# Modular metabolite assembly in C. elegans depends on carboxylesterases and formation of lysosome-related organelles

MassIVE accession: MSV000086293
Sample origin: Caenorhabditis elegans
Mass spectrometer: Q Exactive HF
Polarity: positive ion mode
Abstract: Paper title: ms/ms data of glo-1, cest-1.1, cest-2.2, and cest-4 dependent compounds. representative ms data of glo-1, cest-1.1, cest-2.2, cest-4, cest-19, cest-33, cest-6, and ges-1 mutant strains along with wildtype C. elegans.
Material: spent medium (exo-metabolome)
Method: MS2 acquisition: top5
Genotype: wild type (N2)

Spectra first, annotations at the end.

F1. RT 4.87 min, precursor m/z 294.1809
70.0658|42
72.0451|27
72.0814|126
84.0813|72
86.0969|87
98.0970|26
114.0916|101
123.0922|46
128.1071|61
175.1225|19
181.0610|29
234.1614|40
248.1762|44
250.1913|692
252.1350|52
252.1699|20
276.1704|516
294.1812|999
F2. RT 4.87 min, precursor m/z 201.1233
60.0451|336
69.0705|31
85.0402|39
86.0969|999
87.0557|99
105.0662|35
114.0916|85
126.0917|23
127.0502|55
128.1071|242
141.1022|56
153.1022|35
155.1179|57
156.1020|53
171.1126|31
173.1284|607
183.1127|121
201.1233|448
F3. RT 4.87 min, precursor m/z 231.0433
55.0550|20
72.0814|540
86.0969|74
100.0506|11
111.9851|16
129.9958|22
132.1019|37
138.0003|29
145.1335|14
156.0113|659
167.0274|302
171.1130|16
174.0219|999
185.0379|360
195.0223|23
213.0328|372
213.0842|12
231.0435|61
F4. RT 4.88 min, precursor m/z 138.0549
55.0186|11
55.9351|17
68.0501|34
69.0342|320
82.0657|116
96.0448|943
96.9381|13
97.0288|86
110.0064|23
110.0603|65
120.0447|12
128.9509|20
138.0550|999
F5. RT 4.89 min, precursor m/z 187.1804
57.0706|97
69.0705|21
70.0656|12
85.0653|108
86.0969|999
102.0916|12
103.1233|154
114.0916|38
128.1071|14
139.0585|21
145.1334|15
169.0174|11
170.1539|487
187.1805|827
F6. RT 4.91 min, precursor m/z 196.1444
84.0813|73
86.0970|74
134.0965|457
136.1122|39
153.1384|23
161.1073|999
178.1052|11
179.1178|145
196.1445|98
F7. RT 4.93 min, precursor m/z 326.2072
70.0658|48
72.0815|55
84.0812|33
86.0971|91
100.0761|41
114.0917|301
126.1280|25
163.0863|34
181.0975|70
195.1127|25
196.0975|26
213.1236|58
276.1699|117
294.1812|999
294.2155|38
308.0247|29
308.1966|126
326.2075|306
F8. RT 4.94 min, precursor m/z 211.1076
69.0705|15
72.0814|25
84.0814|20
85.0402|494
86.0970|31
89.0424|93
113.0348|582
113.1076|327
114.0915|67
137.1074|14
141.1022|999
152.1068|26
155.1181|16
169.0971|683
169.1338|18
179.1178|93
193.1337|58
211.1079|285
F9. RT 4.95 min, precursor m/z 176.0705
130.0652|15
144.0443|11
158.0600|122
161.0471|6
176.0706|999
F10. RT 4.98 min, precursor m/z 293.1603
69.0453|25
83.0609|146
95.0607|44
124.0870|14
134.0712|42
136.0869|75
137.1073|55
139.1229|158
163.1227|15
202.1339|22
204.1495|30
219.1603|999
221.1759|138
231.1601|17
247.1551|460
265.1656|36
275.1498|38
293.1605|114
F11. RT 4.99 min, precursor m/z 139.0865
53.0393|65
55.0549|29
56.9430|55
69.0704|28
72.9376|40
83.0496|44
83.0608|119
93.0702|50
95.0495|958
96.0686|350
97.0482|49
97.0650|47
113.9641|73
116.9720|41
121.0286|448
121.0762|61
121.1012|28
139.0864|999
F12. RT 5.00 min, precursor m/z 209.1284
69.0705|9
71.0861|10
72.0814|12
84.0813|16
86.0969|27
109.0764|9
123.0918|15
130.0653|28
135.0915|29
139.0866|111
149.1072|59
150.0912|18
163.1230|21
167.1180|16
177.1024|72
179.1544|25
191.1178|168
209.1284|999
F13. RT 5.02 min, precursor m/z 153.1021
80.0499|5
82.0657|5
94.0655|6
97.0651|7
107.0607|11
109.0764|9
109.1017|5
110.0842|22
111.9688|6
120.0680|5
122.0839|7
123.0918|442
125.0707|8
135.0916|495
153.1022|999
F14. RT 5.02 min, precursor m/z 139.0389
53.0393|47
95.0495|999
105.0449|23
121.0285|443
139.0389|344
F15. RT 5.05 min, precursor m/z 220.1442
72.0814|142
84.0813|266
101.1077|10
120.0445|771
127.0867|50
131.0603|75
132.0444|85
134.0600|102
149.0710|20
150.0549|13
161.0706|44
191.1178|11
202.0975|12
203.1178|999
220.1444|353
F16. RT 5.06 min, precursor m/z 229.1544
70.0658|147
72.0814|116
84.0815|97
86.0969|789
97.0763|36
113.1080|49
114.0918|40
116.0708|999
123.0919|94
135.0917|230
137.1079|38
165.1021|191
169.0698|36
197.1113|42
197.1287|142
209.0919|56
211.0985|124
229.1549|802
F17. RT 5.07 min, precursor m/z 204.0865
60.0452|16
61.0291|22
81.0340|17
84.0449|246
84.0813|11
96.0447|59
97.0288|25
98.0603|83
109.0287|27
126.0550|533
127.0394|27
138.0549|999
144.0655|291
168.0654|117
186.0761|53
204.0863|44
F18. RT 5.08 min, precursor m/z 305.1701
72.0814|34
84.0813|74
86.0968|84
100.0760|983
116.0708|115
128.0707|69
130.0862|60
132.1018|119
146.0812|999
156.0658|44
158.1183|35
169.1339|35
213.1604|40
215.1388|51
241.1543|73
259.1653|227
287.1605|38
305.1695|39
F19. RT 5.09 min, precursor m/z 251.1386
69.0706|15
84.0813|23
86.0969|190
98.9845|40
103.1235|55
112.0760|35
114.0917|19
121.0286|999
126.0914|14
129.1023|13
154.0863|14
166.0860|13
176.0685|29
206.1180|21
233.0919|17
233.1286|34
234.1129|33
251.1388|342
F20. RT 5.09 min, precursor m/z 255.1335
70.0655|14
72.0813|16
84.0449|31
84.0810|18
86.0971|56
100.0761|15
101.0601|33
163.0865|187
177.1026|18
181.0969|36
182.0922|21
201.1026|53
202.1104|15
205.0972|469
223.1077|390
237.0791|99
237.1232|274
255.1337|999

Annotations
F1 (294.1809): The ion is C15H24N3O3+.
Peak assignments: 294.1812 C15H24N3O3+ precursor; 252.1350 C12H18N3O3+ (C3H6 lost); 250.1913 C14H24N3O+ (CO2 lost); 248.1762 C14H22N3O+ (CH2O2 lost); 234.1614 C13H20N3O+ (C2H4O2 lost); 181.0610 C8H9N2O3+; 128.1071 C7H14NO+; 123.0922 C7H11N2+; 114.0916 C6H12NO+; 86.0969 C5H12N+; 84.0813 C5H10N+; 72.0814 C4H10N+; 70.0658 C4H8N+
F2 (201.1233): C9H17N2O3+; most likely C9H16N2O3 as [M+H]+. No structure assigned.
Peak assignments: 201.1233 C9H17N2O3+ precursor; 183.1127 C9H15N2O2+ (H2O lost); 173.1284 C8H17N2O2+ (CO lost); 156.1020 C8H14NO2+ (CH3NO lost); 155.1179 C8H15N2O+ (CH2O2 lost); 141.1022 C7H13N2O+ (C2H4O2 lost); 128.1071 C7H14NO+ (C2H3NO2 lost); 127.0502 C5H7N2O2+ (C4H10O lost); 114.0916 C6H12NO+ (C3H5NO2 lost); 87.0557 C3H7N2O+; 86.0969 C5H12N+; 60.0451 C2H6NO+
Chance of each structure: CC(C)CC1N=C(O)C(CO)N=C1O as [M+H]+ (0.30); Cyclo-(Ile-Ser), CCC(C)C1NC(=O)C(CO)NC1=O as [M+H]+ (0.14); Serylleucine, CC(C)CC(NC(=O)C(N)CO)C(=O)O as [M+H-H2O]+ (0.05); not listed (0.51)
F3 (231.0433): C8H11N2O4S+; most likely C8H10N2O4S as [M+H]+. No structure assigned.
Peak assignments: 231.0435 C8H11N2O4S+ precursor; 213.0328 C8H9N2O3S+ (H2O lost); 185.0379 C7H9N2O2S+ (CH2O2 lost); 174.0219 C6H8NO3S+ (C2H3NO lost); 167.0274 C7H7N2OS+ (CH2O2 + H2O lost); 156.0113 C6H6NO2S+ (C2H5NO2 lost)
Chance of each structure for C8H10N2O4S [M+H]+: CC(O)c1nc(C(=O)NCC(=O)O)cs1 (in silico) (0.20); NC1C(=O)N2C(C(=O)O)=C(CO)CSC12 (0.03); not listed (0.77)
F4 (138.0549): The ion is C7H8NO2+. Possibly formed in the source.
Peak assignments: 138.0550 C7H8NO2+ precursor; 110.0603 C6H8NO+ (CO lost); 97.0288 C5H5O2+ (C2H3N lost); 96.0448 C5H6NO+ (C2H2O lost); 82.0657 C5H8N+ (C2O2 lost); 69.0342 C4H5O+ (C3H3NO lost)
F5 (187.1804): C10H23N2O+; most likely C10H22N2O as [M+H]+. No structure assigned.
Peak assignments: 187.1805 C10H23N2O+ precursor; 170.1539 C10H20NO+ (NH3 lost); 103.1233 C5H15N2+ (C5H8O lost); 86.0969 C5H12N+; 85.0653 C5H9O+; 57.0706 C4H9+
Chance of each structure for C10H22N2O [M+H]+: C5:0 Cadaverine, CCCCC(=O)NCCCCCN (in silico) (0.06); N-(5-aminopentyl)-3-methylbutanamide, CC(C)CC(=O)NCCCCCN (in silico) (0.05); not listed (0.89)
F6 (196.1444): The ion is C10H18N3O+.
Peak assignments: 196.1445 C10H18N3O+ precursor; 179.1178 C10H15N2O+ (NH3 lost); 161.1073 C10H13N2+ (H2O + NH3 lost); 134.0965 C9H12N+ (CH6N2O lost); 86.0970 C5H12N+; 84.0813 C5H10N+
F7 (326.2072): C16H28N3O4+; most likely C16H27N3O4 as [M+H]+. No structure assigned.
Peak assignments: 326.2075 C16H28N3O4+ precursor; 294.1812 C15H24N3O3+ (CH4O lost); 213.1236 C10H17N2O3+; 181.0975 C9H13N2O2+; 114.0917 C6H12NO+; 100.0761 C5H10NO+; 86.0971 C5H12N+; 72.0815 C4H10N+; 70.0658 C4H8N+
F8 (211.1076): The ion is C10H15N2O3+. Class: Carboxylic acids and derivatives.
Peak assignments: 211.1079 C10H15N2O3+ precursor; 169.0971 C8H13N2O2+ (C2H2O lost); 141.1022 C7H13N2O+ (C3H2O2 lost); 114.0915 C6H12NO+ (C4H3NO2 lost); 113.1076 C6H13N2+ (C4H2O3 lost); 113.0348 C4H5N2O2+ (C6H10O lost); 85.0402 C3H5N2O+
F9 (176.0705): C10H10NO2+; most likely C10H9NO2 as [M+H]+. No structure assigned.
Peak assignments: 176.0706 C10H10NO2+ precursor; 158.0600 C10H8NO+ (H2O lost); 144.0443 C9H6NO+ (CH4O lost); 130.0652 C9H8N+ (CH2O2 lost)
F10 (293.1603): The ion is C14H21N4O3+.
Peak assignments: 293.1605 C14H21N4O3+ precursor; 247.1551 C13H19N4O+ (CH2O2 lost); 221.1759 C12H21N4+ (C2O3 lost); 219.1603 C12H19N4+ (C2H2O3 lost); 139.1229 C8H15N2+; 137.1073 C8H13N2+; 136.0869 C7H10N3+; 134.0712 C7H8N3+; 95.0607 C5H7N2+; 83.0609 C4H7N2+
Chance of each structure for C14H20N4O3 [M+H]+: CC(C)CC1NC=CN(C(Cc2cnc[nH]2)C(=O)O)C1=O (in silico) (0.10); not listed (0.90)
F11 (139.0865): The ion is C7H11N2O+.
Peak assignments: 139.0864 C7H11N2O+ precursor; 121.0762 C7H9N2+ (H2O lost); 97.0650 C6H9O+ (CH2N2 lost); 95.0495 C6H7O+ (CH4N2 lost); 83.0608 C4H7N2+ (C3H4O lost); 83.0496 C5H7O+ (C2H4N2 lost); 53.0393 C4H5+ (C3H6N2O lost)
F12 (209.1284): Tentative composition C11H17N2O2+.
Peak assignments: 209.1284 C11H17N2O2+ precursor; 191.1178 C11H15N2O+ (H2O lost); 177.1024 C10H13N2O+ (CH4O lost); 167.1180 C9H15N2O+ (C2H2O lost); 163.1230 C10H15N2+ (CH2O2 lost); 150.0912 C9H12NO+ (C2H5NO lost); 149.1072 C9H13N2+ (C2H4O2 lost); 139.0866 C7H11N2O+ (C4H6O lost); 135.0915 C8H11N2+ (C3H6O2 lost); 130.0653 C9H8N+ (C2H9NO2 lost); 123.0918 C7H11N2+ (C4H6O2 lost); 109.0764 C6H9N2+; 86.0969 C5H12N+; 84.0813 C5H10N+; 72.0814 C4H10N+; 71.0861 C5H11+; 69.0705 C5H9+
F13 (153.1021): C8H13N2O+; most likely C8H12N2O as [M+H]+. No structure assigned.
Peak assignments: 153.1022 C8H13N2O+ precursor; 135.0916 C8H11N2+ (H2O lost); 123.0918 C7H11N2+ (CH2O lost)
Chance of each structure for C8H12N2O [M+H]+: 2-(3,6-dimethylpyrazin-2-yl)ethanol, Cc1cnc(C)c(CCO)n1 (0.30); 2-(5,6-dimethylpyrazin-2-yl)ethanol, Cc1ncc(CCO)nc1C (0.07); Cc1cnc(CCO)c(C)n1 (in silico) (0.06); not listed (0.57)
F14 (139.0389): C7H7O3+; most likely C7H6O3 as [M+H]+. No structure assigned.
Peak assignments: 139.0389 C7H7O3+ precursor; 121.0285 C7H5O2+ (H2O lost); 95.0495 C6H7O+ (CO2 lost); 53.0393 C4H5+ (C3H2O3 lost)
Chance of each structure for C7H6O3 [M+H]+: 4-Hydroxybenzoic acid, O=C(O)c1ccc(O)cc1 (0.34); Salicylic acid, O=C(O)c1ccccc1O (0.10); not listed (0.56)
F15 (220.1442): C12H18N3O+; most likely C12H17N3O as [M+H]+. No structure assigned.
Peak assignments: 220.1444 C12H18N3O+ precursor; 203.1178 C12H15N2O+ (NH3 lost); 161.0706 C9H9N2O+ (C3H9N lost); 134.0600 C8H8NO+ (C4H10N2 lost); 132.0444 C8H6NO+ (C4H12N2 lost); 131.0603 C8H7N2+ (C4H11NO lost); 127.0867 C6H11N2O+ (C6H7N lost); 120.0445 C7H6NO+; 84.0813 C5H10N+; 72.0814 C4H10N+
F16 (229.1544): C11H21N2O3+; most likely C11H20N2O3 as [M+H]+. No structure assigned.
Peak assignments: 229.1549 C11H21N2O3+ precursor; 197.1287 C10H17N2O2+ (CH4O lost); 165.1021 C9H13N2O+ (C2H8O2 lost); 135.0917 C8H11N2+ (C3H10O3 lost); 123.0919 C7H11N2+; 116.0708 C5H10NO2+; 114.0918 C6H12NO+; 113.1080 C6H13N2+; 86.0969 C5H12N+; 84.0815 C5H10N+; 72.0814 C4H10N+; 70.0658 C4H8N+
Chance of each structure for C11H20N2O3 [M+H]+: H-Ile-Pro-OH, CCC(C)C(N)C(=O)N1CCCC1C(=O)O (0.08); Leucylproline, CC(C)CC(N)C(=O)N1CCCC1C(=O)O (0.07); not listed (0.85)
F17 (204.0865): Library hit: N-acetylglucosamine; C8H15NO6; [M+H-H2O]+; CC(=O)NC1C(O)OC(CO)C(O)C1O. Ambiguous: N-Acetyl-D-Mannosamine (CC(=O)NC(C=O)C(O)C(O)C(O)CO) fits too.
Peak assignments: 204.0863 C8H14NO5+ precursor; 186.0761 C8H12NO4+ (H2O lost); 168.0654 C8H10NO3+ (2 H2O lost); 144.0655 C6H10NO3+ (C2H4O2 lost); 138.0549 C7H8NO2+ (CH6O3 lost); 127.0394 C6H7O3+ (C2H7NO2 lost); 126.0550 C6H8NO2+ (C2H6O3 lost); 109.0287 C6H5O2+ (C2H9NO3 lost); 98.0603 C5H8NO+; 97.0288 C5H5O2+; 96.0447 C5H6NO+; 84.0449 C4H6NO+; 81.0340 C5H5O+; 61.0291 C2H5O2+; 60.0452 C2H6NO+
F18 (305.1701): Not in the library, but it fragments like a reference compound (CC(NC(C(=O)O)C(C)O)C(=O)O) offset by +113.0841 = +C6H11NO. (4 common, 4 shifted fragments) Likely C13H24N2O6, observed as [M+H]+. The formula is firmer than the structure.
Peak assignments: 305.1695 C13H25N2O6+ precursor; 287.1605 C13H23N2O5+ (H2O lost); 259.1653 C12H23N2O4+ (CH2O2 lost); 215.1388 C10H19N2O3+ (C3H6O3 lost); 213.1604 C11H21N2O2+ (C2H4O4 lost); 169.1339 C9H17N2O+; 156.0658 C7H10NO3+; 146.0812 C6H12NO3+; 128.0707 C6H10NO2+; 100.0760 C5H10NO+; 84.0813 C5H10N+
F19 (251.1386): The ion is C13H19N2O3+. This ion alone may not settle the call.
Peak assignments: 251.1388 C13H19N2O3+ precursor; 121.0286 C7H5O2+; 103.1235 C5H15N2+; 86.0969 C5H12N+
F20 (255.1335): C12H19N2O4+; most likely C12H18N2O4 as [M+H]+. No structure assigned.
Peak assignments: 255.1337 C12H19N2O4+ precursor; 237.1232 C12H17N2O3+ (H2O lost); 223.1077 C11H15N2O3+ (CH4O lost); 205.0972 C11H13N2O2+ (CH6O2 lost); 201.1026 C12H13N2O+ (3 H2O lost); 181.0969 C9H13N2O2+ (C3H6O2 lost); 163.0865 C9H11N2O+ (C3H8O3 lost); 101.0601 C5H9O2+; 86.0971 C5H12N+; 84.0449 C4H6NO+
